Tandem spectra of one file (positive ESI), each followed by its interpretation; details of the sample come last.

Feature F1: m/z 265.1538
# Tall (>50%)
177.054 [C10H9O3+ feruloyl acylium] 265.154 [C14H21N2O3+ precursor]
# Medium (15-50%)
145.027 [C9H5O2+ (C5H16N2O lost)]
# Short (<15%)
89.108 [C4H13N2+ from *NCCCCN] 117.031 147.042 147.112 149.060 [C9H9O2+ from *C=Cc1ccc(O)c(OC)c1] 178.057 201.985 209.998 231.085 248.130 [C14H18NO3+ (NH3 lost)] 249.136
Annotation: [M+H]+ of Feruloylputrescine (C14H20N2O3); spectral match. COc1cc(C=CC(=O)NCCCCN)ccc1O. Class: Cinnamic acids and derivatives. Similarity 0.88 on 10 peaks. tR 80 s.

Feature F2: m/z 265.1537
# Tall (>50%)
177.053 [C10H9O3+ feruloyl acylium] 265.154 [C14H21N2O3+ precursor]
# Short (<15%)
89.109 105.034 [C7H5O+ (C7H16N2O2 lost)] 115.082 117.036 145.027 [C9H5O2+ (C5H16N2O lost)] 149.059 [C9H9O2+ from *C=Cc1ccc(O)c(OC)c1] 177.016 178.057 179.062 237.958 239.015 248.128 [C14H18NO3+ (NH3 lost)]
Annotation: Putatively Feruloylputrescine (C14H20N2O3, [M+H]+): c1(OC)cc(C=CC(=O)NCCCCN)ccc1O. (Phenylpropanoids and polyketides / Cinnamic acids and derivatives). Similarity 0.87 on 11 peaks. tR 81 s.

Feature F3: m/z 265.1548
# Tall (>50%)
177.054 [C10H9O3+ feruloyl acylium] 265.155 [C14H21N2O3+ precursor]
# Short (<15%)
89.108 [C4H13N2+ from *NCCCCN] 115.087 [C5H11N2O+ from *C(=O)NCCCCN] 145.029 [C9H5O2+ (C5H16N2O lost)] 146.035 149.060 [C9H9O2+ from *C=Cc1ccc(O)c(OC)c1] 178.056 214.005 218.054 233.907 248.130 249.138 262.068
Annotation: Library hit: Feruloylputrescine; C14H20N2O3; [M+H]+; COc1cc(C=CC(=O)NCCCCN)ccc1O. Compound class: Phenylpropanoids and polyketides / Cinnamic acids and derivatives. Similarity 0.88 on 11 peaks. tR 88 s.

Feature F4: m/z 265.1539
# Tall (>50%)
177.054 [C10H9O3+ feruloyl acylium] 265.153 [C14H21N2O3+ precursor]
# Short (<15%)
89.107 105.034 117.033 132.979 145.027 [C9H5O2+ (C5H16N2O lost)] 149.059 149.076 177.023 178.058 217.869 227.013 248.129 [C14H18NO3+ (NH3 lost)]
Annotation: C14H20N2O3, seen as [M+H]+; assigned to Feruloylputrescine, COc1cc(C=CC(=O)NCCCCN)ccc1O. Likely class: Cinnamic acids and derivatives. (p = 0.98). tR 90 s.
Structure candidates for C14H20N2O3 [M+H]+, most likely first: Feruloylputrescine, COc1cc(C=CC(=O)NCCCCN)ccc1O (0.98); other (0.02)

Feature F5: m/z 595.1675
# Tall (>50%)
295.062 [C17H11O5+] 307.060 [C18H11O5+] 325.069 [C18H13O6+] 337.069 [C19H13O6+] 457.113 577.157 [C27H29O14+ (H2O lost)] 595.169 [C27H31O15+ precursor]
# Medium (15-50%)
349.069 379.079 391.088 409.091 421.095 [C16H21O13+ (C11H10O2 lost)] 475.128 559.140 [C27H27O13+ (2 H2O lost)]
Annotation: Level 3: C27H30O15 | [M+H]+ | Vicenin 2 or isomer | O=c1cc(-c2ccc(O)cc2)oc2c(C3OC(CO)C(O)C(O)C3O)c(O)c(C3OC(CO)C(O)C(O)C3O)c(O)c12 Ambiguous: 5,7-dihydroxy-3-(4-hydroxyphenyl)-6,8-bis[3,4,5-trihydroxy-6-(hydroxymethyl)oxan-2-yl]chromen-4-one (O=c1c(-c2ccc(O)cc2)coc2c(C3OC(CO)C(O)C(O)C3O)c(O)c(C3OC(CO)C(O)C(O)C3O)c(O)c12) fits too. Belongs to Phenylpropanoids and polyketides > Flavonoids. tR 108 s.

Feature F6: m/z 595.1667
# Tall (>50%)
577.151 [C27H29O14+ (H2O lost)] 595.166 [C27H31O15+ precursor]
# Medium (15-50%)
325.071 [C18H13O6+] 457.108 [C23H21O10+ (C4H10O5 lost)] 475.117 [C23H23O11+ (C4H8O4 lost)] 559.142 [C27H27O13+ (2 H2O lost)] 578.167
# Short (<15%)
379.078 391.089 [C15H19O12+] 409.085 458.118 511.109 [C22H23O14+ (C5H8O lost)] 541.133 [C27H25O12+ (3 H2O lost)] 579.165
Annotation: Composition C27H31O15+; not identified further. (p = 1.00). tR 110 s.

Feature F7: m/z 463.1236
# Tall (>50%)
463.125 [C22H23O11+ precursor]
# Medium (15-50%)
343.079 [C18H15O7+ (C4H8O4 lost)]
# Short (<15%)
201.054 [C12H9O3+] 301.082 [C20H13O3+ (C2H10O8 lost)] 313.074 [C10H17O11+ (C12H6 lost)] 314.064 338.084 344.087 354.108 366.080 367.076 397.088 [C21H17O8+ (CH6O3 lost)] 409.096 445.115 [C22H21O10+ (H2O lost)]
Annotation: Composition C22H23O11+; not identified further. (p = 0.94). tR 153 s.

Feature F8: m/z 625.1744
# Tall (>50%)
317.064 [C16H13O7+]
# Medium (15-50%)
318.068
# Short (<15%)
129.072 145.031 147.064 [C6H11O4+] 177.051 302.039 319.072 322.994 345.028 [C9H13O14+] 479.122 503.962 561.131 622.022
Annotation: Composition C28H33O16+; not identified further. Likely class: Flavonoids. (p = 1.00). tR 159 s.

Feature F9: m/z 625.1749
# Tall (>50%)
317.068
# Medium (15-50%)
318.074 622.024
# Short (<15%)
85.019 102.053 153.019 [C7H5O4+] 153.094 214.073 316.049 318.026 338.057 441.962 479.116 [C22H23O12+ (C6H10O4 lost)] 516.981
Annotation: Composition C28H33O16+; not identified further. Likely class: Flavonoids. (p = 0.98). tR 161 s.

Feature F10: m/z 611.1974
# Tall (>50%)
303.085 [C16H15O6+]
# Medium (15-50%)
153.017 [C7H5O4+] 301.070 304.090 449.145 [C22H25O10+ (C6H10O5 lost)] 463.123 465.140 [C22H25O11+ (C6H10O4 lost)]
# Short (<15%)
129.054 [C6H9O3+] 147.064 [C6H11O4+] 177.054 [C10H9O3+] 345.096 [C18H17O7+] 413.122 [C22H21O8+ (C6H14O7 lost)] 431.133 [C22H23O9+ (C6H12O6 lost)] 609.183
Annotation: [M+H]+ of C28H34O15. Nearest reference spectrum Hesperidin, COc1ccc(C2CC(=O)c3c(O)cc(OC4OC(COC5OC(C)C(O)C(O)C5O)C(O)C(O)C4O)cc3O2)cc1O; the fit is partial, so an isomer is as likely. The spectrum does not separate it from 7-[(2-O-alpha-L-Rhamnopyranosyl-beta-D-glucopyranosyl)oxy]-4',5-dihydroxy-3'-methoxyflavanone (COc1cc(C2CC(=O)c3c(O)cc(OC4OC(CO)C(O)C(O)C4OC4OC(C)C(O)C(O)C4O)cc3O2)ccc1O). Class: Phenylpropanoids and polyketides / Flavonoids. tR 165 s.

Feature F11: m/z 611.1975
# Tall (>50%)
303.085 [C16H15O6+]
# Medium (15-50%)
465.139 [C22H25O11+ (C6H10O4 lost)]
# Short (<15%)
85.029 [C4H5O2+] 129.054 [C6H9O3+] 147.065 [C6H11O4+] 153.018 [C7H5O4+] 177.054 [C10H9O3+] 301.069 304.089 345.096 [C18H17O7+] 413.122 [C22H21O8+ (C6H14O7 lost)] 431.134 [C22H23O9+ (C6H12O6 lost)] 449.143 [C22H25O10+ (C6H10O5 lost)] 466.142
Annotation: [M+H]+, C28H34O15, c1c(C2CC(=O)c3c(O)cc(OC4OC(COC5OC(C)C(O)C(O)C5O)C(O)C(O)C4O)cc3O2)ccc(OC)c1O, Hesperidin [level 2] Could also be 7-[(2-O-alpha-L-Rhamnopyranosyl-beta-D-glucopyranosyl)oxy]-4',5-dihydroxy-3'-methoxyflavanone (COc1cc(C2CC(=O)c3c(O)cc(OC4OC(CO)C(O)C(O)C4OC4OC(C)C(O)C(O)C4O)cc3O2)ccc1O). Class: Phenylpropanoids and polyketides > Flavonoids. tR 166 s.

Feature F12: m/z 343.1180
# Tall (>50%)
343.118 [C19H19O6+ precursor]
# Medium (15-50%)
282.088 313.070 [C17H13O6+ (C2H6 lost)]
# Short (<15%)
256.075 267.057 281.077 [C17H13O4+ (C2H6O2 lost)] 285.075 [C16H13O5+ (C3H6O lost)] 297.074 [C17H13O5+ (C2H6O lost)] 298.075 299.087 310.082 314.072 327.089 328.095
Annotation: [M+H]+ of C19H18O6. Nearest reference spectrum Scutellarein tetramethyl ether, COc1ccc(-c2cc(=O)c3c(OC)c(OC)c(OC)cc3o2)cc1; the fit is partial, so an isomer is as likely. Could also be zapotin (COc1cccc(OC)c1-c1cc(=O)c2c(OC)c(OC)ccc2o1). (Phenylpropanoids and polyketides > Flavonoids). tR 316 s.

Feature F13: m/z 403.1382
# Tall (>50%)
373.090 [C19H17O8+ (C2H6 lost)] 403.138 [C21H23O8+ precursor]
# Short (<15%)
177.984 183.029 [C8H7O5+] 186.941 259.066 261.095 [C11H17O7+ (C10H6O lost)] 313.066 [C17H13O6+ (C4H10O2 lost)] 329.072 344.911 352.353 358.065 374.089 388.139
Annotation: Ion C21H23O8+, likely [M+H]+ of C21H22O8; structure open. Likely class: Flavonoids. (p = 0.94). tR 317 s.
Structure candidates for C21H22O8 [M+H]+, most likely first: Nobiletin, COc1ccc(-c2cc(=O)c3c(OC)c(OC)c(OC)c(OC)c3o2)cc1OC (0.14); Hexamethylquercetagetin, COc1ccc(-c2oc3cc(OC)c(OC)c(OC)c3c(=O)c2OC)cc1OC (0.04); COc1ccc(OC)c(-c2cc(=O)c3c(OC)c(OC)c(OC)c(OC)c3o2)c1 (0.04); other (0.78)

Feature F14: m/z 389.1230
# Tall (>50%)
389.123 [C20H21O8+ precursor]
# Medium (15-50%)
359.076 [C18H15O8+ (C2H6 lost)]
# Short (<15%)
133.043 163.075 [C10H11O2+] 169.011 [C7H5O5+] 197.006 [C8H5O6+ (C12H16O2 lost)] 297.037 326.044 327.040 341.065 [C18H13O7+ (C2H8O lost)] 342.066 360.079 373.083 374.104
Annotation: Ion C20H21O8+, likely [M+H]+ of C20H20O8; structure open. Likely class: Flavonoids. (p = 0.94). tR 361 s.
Structure candidates for C20H20O8 [M+H]+, most likely first: UNII-8YB4C23QVN, COc1ccc(-c2cc(=O)c3c(OC)c(OC)c(O)c(OC)c3o2)cc1OC (0.07); 5-Demethylnobiletin, COc1ccc(-c2cc(=O)c3c(O)c(OC)c(OC)c(OC)c3o2)cc1OC (0.07); other (0.86)

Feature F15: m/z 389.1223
# Tall (>50%)
389.122 [C20H21O8+ precursor]
# Medium (15-50%)
359.075 [C18H15O8+ (C2H6 lost)]
# Short (<15%)
197.009 [C8H5O6+ (C12H16O2 lost)] 329.062 341.065 [C18H13O7+ (C2H8O lost)] 343.043 344.049 356.080 357.084 360.081 361.084 373.057 374.097 375.105
Annotation: [M+H]+ of C20H20O8. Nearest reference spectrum 5-Demethylnobiletin, COc1ccc(-c2cc(=O)c3c(O)c(OC)c(OC)c(OC)c3o2)cc1OC; the fit is partial, so an isomer is as likely. Class: Phenylpropanoids and polyketides / Flavonoids. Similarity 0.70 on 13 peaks. tR 362 s.

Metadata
Sample origin: Citrus sinensis
Acquired on: maXis 4G
Extract: ethanol (100%)
Material: leaf
Dataset: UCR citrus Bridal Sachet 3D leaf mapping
Keywords: citrus, orange, HLB, greening, leaf
